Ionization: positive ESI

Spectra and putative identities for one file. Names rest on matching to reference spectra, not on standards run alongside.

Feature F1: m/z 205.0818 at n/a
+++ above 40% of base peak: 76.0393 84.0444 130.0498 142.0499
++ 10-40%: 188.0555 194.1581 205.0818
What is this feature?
Putatively Glutamylglycine (C7H12N2O5, [M+H]+): NC(CCC(=O)NCC(=O)O)C(=O)O.
Fragment ions: 76.0393 C2H6NO2+; 84.0444 C4H6NO+; 130.0498 C5H8NO3+; 142.0499 C6H8NO3+; 188.0555 C7H10NO5+; 205.0818 C7H13N2O5+ (precursor)

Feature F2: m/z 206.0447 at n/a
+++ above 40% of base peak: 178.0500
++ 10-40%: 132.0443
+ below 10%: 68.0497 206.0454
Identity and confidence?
Likely formula C10H7NO4 ([M+H]+, ion C10H8NO4+). Likely class: Quinolines and derivatives.
Fragment ions: 132.0443 C8H6NO+; 178.0500 C9H8NO3+; 206.0454 C10H8NO4+ (precursor)
Candidates for C10H7NO4 [M+H]+, with the chance of each: xanthurenic acid, O=C(O)c1cc(O)c2cccc(O)c2n1: 0.28; 6-hydroxykynurenic acid, O=C(O)c1cc(=O)c2cc(O)ccc2[nH]1: 0.05; (8-hydroxy-4-oxo-1H-quinolin-2-yl) formate, O=COc1cc(=O)c2cccc(O)c2[nH]1: 0.03; not listed: 0.64

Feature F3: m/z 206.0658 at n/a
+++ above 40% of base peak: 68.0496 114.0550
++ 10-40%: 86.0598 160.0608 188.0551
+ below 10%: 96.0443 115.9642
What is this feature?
Likely formula C7H11NO6 ([M+H]+, ion C7H12NO6+). Likely class: Carboxylic acids and derivatives.
Fragment ions: 68.0496 C4H6N+; 86.0598 C4H8NO+; 96.0443 C5H6NO+; 114.0550 C5H8NO2+; 160.0608 C6H10NO4+; 188.0551 C7H10NO5+
Candidates for C7H11NO6 [M+H]+, with the chance of each: NC(CCC(OC=O)C(=O)O)C(=O)O (in silico): 0.11; not listed: 0.89

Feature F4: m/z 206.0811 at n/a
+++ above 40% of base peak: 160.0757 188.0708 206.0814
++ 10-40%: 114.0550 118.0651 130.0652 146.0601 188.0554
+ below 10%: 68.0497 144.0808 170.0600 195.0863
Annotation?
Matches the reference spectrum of Indolelactic acid. Formula C11H11NO3, ion [M+H]+, structure O=C(O)C(O)Cc1c[nH]c2ccccc12.
Fragment ions: 118.0651 C8H8N+ (*c1c[nH]c2ccccc12); 130.0652 C9H8N+ indolylmethyl (quinolinium); 144.0808 C10H10N+; 146.0601 C9H8NO+; 160.0757 C10H10NO+; 170.0600 C11H8NO+; 188.0708 C11H10NO2+; 206.0814 C11H12NO3+ (precursor)

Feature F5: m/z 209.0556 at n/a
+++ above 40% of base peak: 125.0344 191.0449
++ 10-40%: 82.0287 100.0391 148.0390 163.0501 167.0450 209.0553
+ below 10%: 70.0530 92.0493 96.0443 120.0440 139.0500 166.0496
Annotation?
Ion formula C9H9N2O4+; adduct and structure open.
Fragment ions: 82.0287 C4H4NO+; 92.0493 C6H6N+; 96.0443 C5H6NO+; 100.0391 C4H6NO2+; 120.0440 C7H6NO+; 125.0344 C5H5N2O2+; 139.0500 C6H7N2O2+; 148.0390 C8H6NO2+; 163.0501 C8H7N2O2+; 166.0496 C8H8NO3+; 167.0450 C7H7N2O3+; 191.0449 C9H7N2O3+; 209.0553 C9H9N2O4+ (precursor)

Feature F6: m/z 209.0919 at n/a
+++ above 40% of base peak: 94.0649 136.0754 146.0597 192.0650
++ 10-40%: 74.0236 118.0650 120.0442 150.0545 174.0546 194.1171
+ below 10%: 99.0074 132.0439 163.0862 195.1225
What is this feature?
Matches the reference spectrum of Kynurenine. Formula C10H12N2O3, ion [M+H]+, structure Nc1ccccc1C(=O)CC(N)C(=O)O. Isomers are not excluded.
Fragment ions: 74.0236 C2H4NO2+; 94.0649 C6H8N+ (*c1ccccc1N); 99.0074 C4H3O3+; 118.0650 C8H8N+; 120.0442 C7H6NO+ (*C(=O)c1ccccc1N); 132.0439 C8H6NO+; 136.0754 C8H10NO+ (*CC(=O)c1ccccc1N); 146.0597 C9H8NO+; 150.0545 C8H8NO2+; 163.0862 C9H11N2O+; 174.0546 C10H8NO2+; 192.0650 C10H10NO3+

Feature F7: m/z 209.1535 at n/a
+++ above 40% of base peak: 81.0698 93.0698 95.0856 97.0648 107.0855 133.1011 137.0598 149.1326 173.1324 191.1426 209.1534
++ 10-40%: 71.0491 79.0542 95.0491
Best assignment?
Ion formula C13H21O2+; adduct and structure open.
Fragment ions: 71.0491 C4H7O+; 79.0542 C6H7+; 81.0698 C6H9+; 93.0698 C7H9+; 95.0491 C6H7O+; 95.0856 C7H11+; 97.0648 C6H9O+; 107.0855 C8H11+; 133.1011 C10H13+; 137.0598 C8H9O2+; 149.1326 C11H17+; 173.1324 C13H17+; 191.1426 C13H19O+; 209.1534 C13H21O2+ (precursor)

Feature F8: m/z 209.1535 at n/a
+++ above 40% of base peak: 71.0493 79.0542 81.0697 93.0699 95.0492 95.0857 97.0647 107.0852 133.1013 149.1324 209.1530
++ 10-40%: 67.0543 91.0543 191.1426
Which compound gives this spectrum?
Ion formula C13H21O2+; adduct and structure open.
Fragment ions: 67.0543 C5H7+; 71.0493 C4H7O+; 79.0542 C6H7+; 81.0697 C6H9+; 91.0543 C7H7+; 93.0699 C7H9+; 95.0492 C6H7O+; 95.0857 C7H11+; 97.0647 C6H9O+; 107.0852 C8H11+; 133.1013 C10H13+; 149.1324 C11H17+; 191.1426 C13H19O+; 209.1530 C13H21O2+ (precursor)

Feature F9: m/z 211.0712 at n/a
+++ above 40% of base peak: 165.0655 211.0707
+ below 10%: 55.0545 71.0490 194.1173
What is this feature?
Likely formula C9H10N2O4 ([M+H]+, ion C9H11N2O4+).
Fragment ions: 55.0545 C4H7+; 71.0490 C4H7O+; 165.0655 C8H9N2O2+; 211.0707 C9H11N2O4+ (precursor)
Candidates for C9H10N2O4 [M+H]+, with the chance of each: 3-nitro-phenylalanine, NC(Cc1cccc([N+](=O)[O-])c1)C(=O)O: 0.11; 4-nitro-phenylalanine, NC(Cc1ccc([N+](=O)[O-])cc1)C(=O)O: 0.07; not listed: 0.82

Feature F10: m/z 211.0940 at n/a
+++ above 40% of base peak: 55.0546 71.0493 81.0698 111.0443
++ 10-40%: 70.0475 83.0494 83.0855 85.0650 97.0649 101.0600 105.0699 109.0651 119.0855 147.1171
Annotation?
Likely formula C9H16O4 ([M+Na]+, ion C9H16NaO4+).
Fragment ions: 55.0546 C4H7+; 71.0493 C4H7O+; 81.0698 C6H9+; 83.0494 C5H7O+; 83.0855 C6H11+; 85.0650 C5H9O+; 97.0649 C6H9O+; 101.0600 C5H9O2+; 105.0699 C8H9+; 109.0651 C7H9O+; 111.0443 C6H7O2+; 119.0855 C9H11+
Candidates for C9H16O4 [M+Na]+, with the chance of each: Azelaic acid, O=C(O)CCCCCCCC(=O)O: 0.15; 5-butanoyloxypentanoic acid, CCCC(=O)OCCCCC(=O)O: 0.06; not listed: 0.79

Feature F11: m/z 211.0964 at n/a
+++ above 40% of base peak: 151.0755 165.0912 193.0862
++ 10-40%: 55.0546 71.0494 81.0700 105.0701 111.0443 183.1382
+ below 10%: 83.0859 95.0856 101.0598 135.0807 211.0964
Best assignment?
Likely formula C11H14O4 ([M+H]+, ion C11H15O4+). Likely class: Phenylpropanoic acids.
Fragment ions: 55.0546 C4H7+; 71.0494 C4H7O+; 81.0700 C6H9+; 83.0859 C6H11+; 95.0856 C7H11+; 101.0598 C5H9O2+; 105.0701 C8H9+; 111.0443 C6H7O2+; 135.0807 C9H11O+; 151.0755 C9H11O2+; 165.0912 C10H13O2+; 193.0862 C11H13O3+; 211.0964 C11H15O4+ (precursor)
Candidates for C11H14O4 [M+H]+, with the chance of each: 3-(3,5-dimethoxyphenyl)propanoic acid, COc1cc(CCC(=O)O)cc(OC)c1: 0.38; not listed: 0.62

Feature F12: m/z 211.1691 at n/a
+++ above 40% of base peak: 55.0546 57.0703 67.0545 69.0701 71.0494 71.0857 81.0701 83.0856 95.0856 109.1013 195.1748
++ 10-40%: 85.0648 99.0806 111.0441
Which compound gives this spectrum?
Ion formula C13H23O2+; adduct and structure open.
Fragment ions: 55.0546 C4H7+; 57.0703 C4H9+; 67.0545 C5H7+; 69.0701 C5H9+; 71.0494 C4H7O+; 71.0857 C5H11+; 81.0701 C6H9+; 83.0856 C6H11+; 85.0648 C5H9O+; 95.0856 C7H11+; 99.0806 C6H11O+; 109.1013 C8H13+; 111.0441 C6H7O2+

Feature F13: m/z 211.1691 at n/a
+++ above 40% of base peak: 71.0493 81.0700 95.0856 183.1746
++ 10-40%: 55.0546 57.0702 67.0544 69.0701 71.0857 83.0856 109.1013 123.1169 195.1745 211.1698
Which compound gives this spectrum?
Ion formula C13H23O2+; adduct and structure open.
Fragment ions: 55.0546 C4H7+; 57.0702 C4H9+; 67.0544 C5H7+; 69.0701 C5H9+; 71.0493 C4H7O+; 71.0857 C5H11+; 81.0700 C6H9+; 83.0856 C6H11+; 95.0856 C7H11+; 109.1013 C8H13+; 123.1169 C9H15+; 183.1746 C12H23O+; 211.1698 C13H23O2+ (precursor)

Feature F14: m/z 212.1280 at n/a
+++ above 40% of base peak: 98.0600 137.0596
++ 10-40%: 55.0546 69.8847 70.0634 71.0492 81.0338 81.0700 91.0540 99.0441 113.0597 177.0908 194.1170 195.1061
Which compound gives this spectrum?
Ion formula C11H18NO3+; adduct and structure open.
Fragment ions: 55.0546 C4H7+; 71.0492 C4H7O+; 81.0338 C5H5O+; 81.0700 C6H9+; 91.0540 C7H7+; 98.0600 C5H8NO+; 99.0441 C5H7O2+; 113.0597 C6H9O2+; 137.0596 C8H9O2+; 177.0908 C11H13O2+; 194.1170 C11H16NO2+

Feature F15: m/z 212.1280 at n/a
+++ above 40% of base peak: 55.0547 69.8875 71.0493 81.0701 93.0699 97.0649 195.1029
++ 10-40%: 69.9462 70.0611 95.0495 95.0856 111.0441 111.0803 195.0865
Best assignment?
Ion formula C11H18NO3+; adduct and structure open.
Fragment ions: 55.0547 C4H7+; 71.0493 C4H7O+; 81.0701 C6H9+; 93.0699 C7H9+; 95.0495 C6H7O+; 95.0856 C7H11+; 97.0649 C6H9O+; 111.0441 C6H7O2+; 111.0803 C7H11O+

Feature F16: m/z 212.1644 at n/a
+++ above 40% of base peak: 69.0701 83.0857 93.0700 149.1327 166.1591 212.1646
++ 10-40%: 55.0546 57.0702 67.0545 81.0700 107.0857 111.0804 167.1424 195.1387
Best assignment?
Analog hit: Dodecanedioic acid | O=C(O)CCCCCCCCCCC(=O)O | [M+H-H2O]+ | delta -0.9840 | +HN -O. Ion formula C12H22NO2+. The scaffold is a hypothesis.
Fragment ions: 55.0546 C4H7+; 57.0702 C4H9+; 67.0545 C5H7+; 69.0701 C5H9+; 81.0700 C6H9+; 83.0857 C6H11+; 93.0700 C7H9+; 107.0857 C8H11+; 111.0804 C7H11O+; 149.1327 C11H17+; 166.1591 C11H20N+; 167.1424 C11H19O+; 212.1646 C12H22NO2+ (precursor)

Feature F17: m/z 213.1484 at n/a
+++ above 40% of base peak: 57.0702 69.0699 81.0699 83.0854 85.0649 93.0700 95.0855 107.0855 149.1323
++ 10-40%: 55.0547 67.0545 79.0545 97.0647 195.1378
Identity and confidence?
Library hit: Dodecanedioic acid; C12H22O4; [M+H-H2O]+; O=C(O)CCCCCCCCCCC(=O)O. Shorthand FA 12:1;O2. The spectrum does not place double bonds or branches.
Fragment ions: 55.0547 C4H7+; 57.0702 C4H9+; 67.0545 C5H7+; 69.0699 C5H9+; 79.0545 C6H7+; 81.0699 C6H9+; 83.0854 C6H11+; 85.0649 C5H9O+; 93.0700 C7H9+; 95.0855 C7H11+; 97.0647 C6H9O+; 107.0855 C8H11+; 149.1323 C11H17+

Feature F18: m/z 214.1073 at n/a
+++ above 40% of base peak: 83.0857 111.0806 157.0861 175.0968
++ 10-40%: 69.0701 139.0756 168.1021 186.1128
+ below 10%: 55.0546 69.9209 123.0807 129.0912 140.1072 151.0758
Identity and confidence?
Ion formula C10H16NO4+; adduct and structure open.
Fragment ions: 55.0546 C4H7+; 69.0701 C5H9+; 83.0857 C6H11+; 111.0806 C7H11O+; 123.0807 C8H11O+; 129.0912 C7H13O2+; 139.0756 C8H11O2+; 140.1072 C8H14NO+; 151.0758 C9H11O2+; 157.0861 C8H13O3+; 168.1021 C9H14NO2+; 175.0968 C8H15O4+; 186.1128 C9H16NO3+
Candidates for C10H17NO5 [M+H-H2O]+, with the chance of each: Suberyl glycine, O=C(O)CCCCCCC(=O)NCC(=O)O: 0.30; not listed: 0.70

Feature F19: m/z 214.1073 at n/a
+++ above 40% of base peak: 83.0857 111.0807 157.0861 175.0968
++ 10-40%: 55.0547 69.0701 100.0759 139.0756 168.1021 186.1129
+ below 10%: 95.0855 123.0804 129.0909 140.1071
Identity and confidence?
Ion formula C10H16NO4+; adduct and structure open.
Fragment ions: 55.0547 C4H7+; 69.0701 C5H9+; 83.0857 C6H11+; 95.0855 C7H11+; 100.0759 C5H10NO+; 111.0807 C7H11O+; 123.0804 C8H11O+; 129.0909 C7H13O2+; 139.0756 C8H11O2+; 140.1071 C8H14NO+; 157.0861 C8H13O3+; 168.1021 C9H14NO2+; 175.0968 C8H15O4+; 186.1129 C9H16NO3+
Candidates for C10H17NO5 [M+H-H2O]+, with the chance of each: Suberyl glycine, O=C(O)CCCCCCC(=O)NCC(=O)O: 0.30; not listed: 0.70

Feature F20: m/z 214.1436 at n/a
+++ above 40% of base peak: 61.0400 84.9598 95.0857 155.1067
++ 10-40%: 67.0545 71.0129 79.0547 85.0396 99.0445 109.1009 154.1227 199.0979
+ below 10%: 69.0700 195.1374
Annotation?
Ion formula C11H20NO3+; adduct and structure open.
Fragment ions: 67.0545 C5H7+; 69.0700 C5H9+; 71.0129 C3H3O2+; 79.0547 C6H7+; 95.0857 C7H11+; 99.0445 C5H7O2+; 109.1009 C8H13+; 154.1227 C9H16NO+; 155.1067 C9H15O2+

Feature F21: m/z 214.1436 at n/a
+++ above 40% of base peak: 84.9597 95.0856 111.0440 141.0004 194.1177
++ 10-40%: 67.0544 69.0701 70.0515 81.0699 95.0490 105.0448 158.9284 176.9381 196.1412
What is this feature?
Ion formula C11H20NO3+; adduct and structure open.
Fragment ions: 67.0544 C5H7+; 69.0701 C5H9+; 81.0699 C6H9+; 95.0490 C6H7O+; 95.0856 C7H11+; 111.0440 C6H7O2+

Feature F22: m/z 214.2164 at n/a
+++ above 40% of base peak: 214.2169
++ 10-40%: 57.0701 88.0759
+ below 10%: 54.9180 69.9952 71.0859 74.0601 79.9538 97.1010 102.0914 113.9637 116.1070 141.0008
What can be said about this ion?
Likely formula C13H27NO ([M+H]+, ion C13H28NO+).
Fragment ions: 57.0701 C4H9+; 71.0859 C5H11+; 74.0601 C3H8NO+; 88.0759 C4H10NO+; 97.1010 C7H13+; 102.0914 C5H12NO+; 116.1070 C6H14NO+; 214.2169 C13H28NO+ (precursor)
Candidates for C13H27NO [M+H]+, with the chance of each: Tridecanamide, CCCCCCCCCCCCC(N)=O: 0.50; not listed: 0.50

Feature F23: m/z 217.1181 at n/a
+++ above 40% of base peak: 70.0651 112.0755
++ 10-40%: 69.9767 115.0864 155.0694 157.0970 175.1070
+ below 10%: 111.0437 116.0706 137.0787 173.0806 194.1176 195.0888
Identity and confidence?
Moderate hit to 2,5-Bis(acetylamino)pentanoic acid, CC(=O)NCCCC(NC(C)=O)C(=O)O; C9H16N2O4 as [M+H]+. The formula is firmer than the structure.
Fragment ions: 70.0651 C4H8N+; 112.0755 C6H10NO+; 115.0864 C5H11N2O+; 116.0706 C5H10NO2+; 157.0970 C7H13N2O2+; 175.1070 C7H15N2O3+

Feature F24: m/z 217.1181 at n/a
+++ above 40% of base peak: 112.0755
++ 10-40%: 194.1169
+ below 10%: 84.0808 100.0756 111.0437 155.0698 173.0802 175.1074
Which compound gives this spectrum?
Likely formula C9H16N2O4 ([M+H]+, ion C9H17N2O4+).
Fragment ions: 84.0808 C5H10N+; 100.0756 C5H10NO+; 111.0437 C6H7O2+; 112.0755 C6H10NO+; 155.0698 C8H11O3+; 173.0802 C8H13O4+; 175.1074 C7H15N2O3+
Candidates for C9H16N2O4 [M+H]+, with the chance of each: 2-acetamido-6-formamidohexanoic acid, CC(=O)NC(CCCCNC=O)C(=O)O (in silico): 0.15; 2,5-Bis(acetylamino)pentanoic acid, CC(=O)NCCCC(NC(C)=O)C(=O)O: 0.03; 6-acetamido-2-formamidohexanoic acid, CC(=O)NCCCCC(NC=O)C(=O)O: 0.03; not listed: 0.79

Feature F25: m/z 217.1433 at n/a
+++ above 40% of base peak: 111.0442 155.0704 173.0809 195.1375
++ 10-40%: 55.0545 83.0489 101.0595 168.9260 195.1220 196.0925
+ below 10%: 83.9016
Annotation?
Likely formula C11H20O4 ([M+H]+, ion C11H21O4+).
Fragment ions: 55.0545 C4H7+; 83.0489 C5H7O+; 101.0595 C5H9O2+; 111.0442 C6H7O2+; 155.0704 C8H11O3+; 173.0809 C8H13O4+

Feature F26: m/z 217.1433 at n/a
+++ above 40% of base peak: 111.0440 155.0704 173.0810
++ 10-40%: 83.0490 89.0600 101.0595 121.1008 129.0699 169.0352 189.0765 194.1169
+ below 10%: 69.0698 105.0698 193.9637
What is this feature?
Likely formula C11H20O4 ([M+H]+, ion C11H21O4+).
Fragment ions: 69.0698 C5H9+; 83.0490 C5H7O+; 89.0600 C4H9O2+; 101.0595 C5H9O2+; 105.0698 C8H9+; 111.0440 C6H7O2+; 121.1008 C9H13+; 129.0699 C10H9+; 155.0704 C8H11O3+; 173.0810 C8H13O4+

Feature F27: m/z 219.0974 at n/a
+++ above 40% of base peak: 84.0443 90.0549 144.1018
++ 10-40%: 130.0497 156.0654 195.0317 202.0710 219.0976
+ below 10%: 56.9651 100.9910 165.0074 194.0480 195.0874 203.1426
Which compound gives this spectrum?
Likely formula C8H14N2O5 ([M+H]+, ion C8H15N2O5+).
Fragment ions: 84.0443 C4H6NO+; 90.0549 C3H8NO2+; 130.0497 C5H8NO3+; 144.1018 C7H14NO2+; 156.0654 C7H10NO3+; 202.0710 C8H12NO5+; 219.0976 C8H15N2O5+ (precursor)
Candidates for C8H14N2O5 [M+H]+, with the chance of each: CC(NC(=O)CCC(N)C(=O)O)C(=O)O: 0.18; not listed: 0.82

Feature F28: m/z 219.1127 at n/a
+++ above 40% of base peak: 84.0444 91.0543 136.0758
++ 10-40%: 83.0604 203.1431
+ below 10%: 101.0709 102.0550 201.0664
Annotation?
Likely formula C12H14N2O2 ([M+H]+, ion C12H15N2O2+).
Fragment ions: 83.0604 C4H7N2+; 84.0444 C4H6NO+; 91.0543 C7H7+; 101.0709 C4H9N2O+; 102.0550 C4H8NO2+; 136.0758 C8H10NO+

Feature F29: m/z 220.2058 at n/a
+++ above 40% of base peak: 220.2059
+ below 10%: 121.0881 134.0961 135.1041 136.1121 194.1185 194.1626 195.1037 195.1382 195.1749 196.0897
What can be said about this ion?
Ion formula C15H26N+; adduct and structure open.
Fragment ions: 134.0961 C9H12N+; 135.1041 C9H13N+•; 136.1121 C9H14N+; 220.2059 C15H26N+ (precursor)

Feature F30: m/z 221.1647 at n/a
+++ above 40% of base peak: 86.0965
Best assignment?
Likely formula C13H20N2O ([M+H]+, ion C13H21N2O+).
Fragment ions: 86.0965 C5H12N+
Candidates for C13H20N2O [M+H]+, with the chance of each: prilocaine, CCCNC(C)C(=O)Nc1ccccc1C: 0.34; CCN(C)C(C)C(=O)Nc1ccccc1C (in silico): 0.04; not listed: 0.62

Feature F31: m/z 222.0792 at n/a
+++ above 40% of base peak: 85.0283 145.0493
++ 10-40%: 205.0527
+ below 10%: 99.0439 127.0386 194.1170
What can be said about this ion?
Ion formula C8H16NO4S+; adduct and structure open.
Fragment ions: 85.0283 C4H5O2+; 99.0439 C5H7O2+; 127.0386 C6H7O3+; 145.0493 C6H9O4+; 205.0527 C8H13O4S+

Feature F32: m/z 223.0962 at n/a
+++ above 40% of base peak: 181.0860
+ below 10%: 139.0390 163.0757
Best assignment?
Ion formula C12H15O4+; adduct and structure open.
Fragment ions: 139.0390 C7H7O3+; 163.0757 C10H11O2+; 181.0860 C10H13O3+
Candidates for C12H16O5 [M+H-H2O]+, with the chance of each: CMPF, CCCc1oc(CCC(=O)O)c(C(=O)O)c1C: 0.30; not listed: 0.70

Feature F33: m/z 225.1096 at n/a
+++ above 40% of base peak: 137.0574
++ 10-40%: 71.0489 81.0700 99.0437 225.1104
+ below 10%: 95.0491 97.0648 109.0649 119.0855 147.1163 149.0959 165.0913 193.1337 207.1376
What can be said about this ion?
Likely formula C10H18O4 ([M+Na]+, ion C10H18NaO4+).
Fragment ions: 71.0489 C4H7O+; 81.0700 C6H9+; 95.0491 C6H7O+; 97.0648 C6H9O+; 99.0437 C5H7O2+; 109.0649 C7H9O+; 119.0855 C9H11+; 137.0574 C6H10NaO2+; 149.0959 C10H13O+; 165.0913 C10H13O2+; 225.1104 C10H18NaO4+ (precursor)
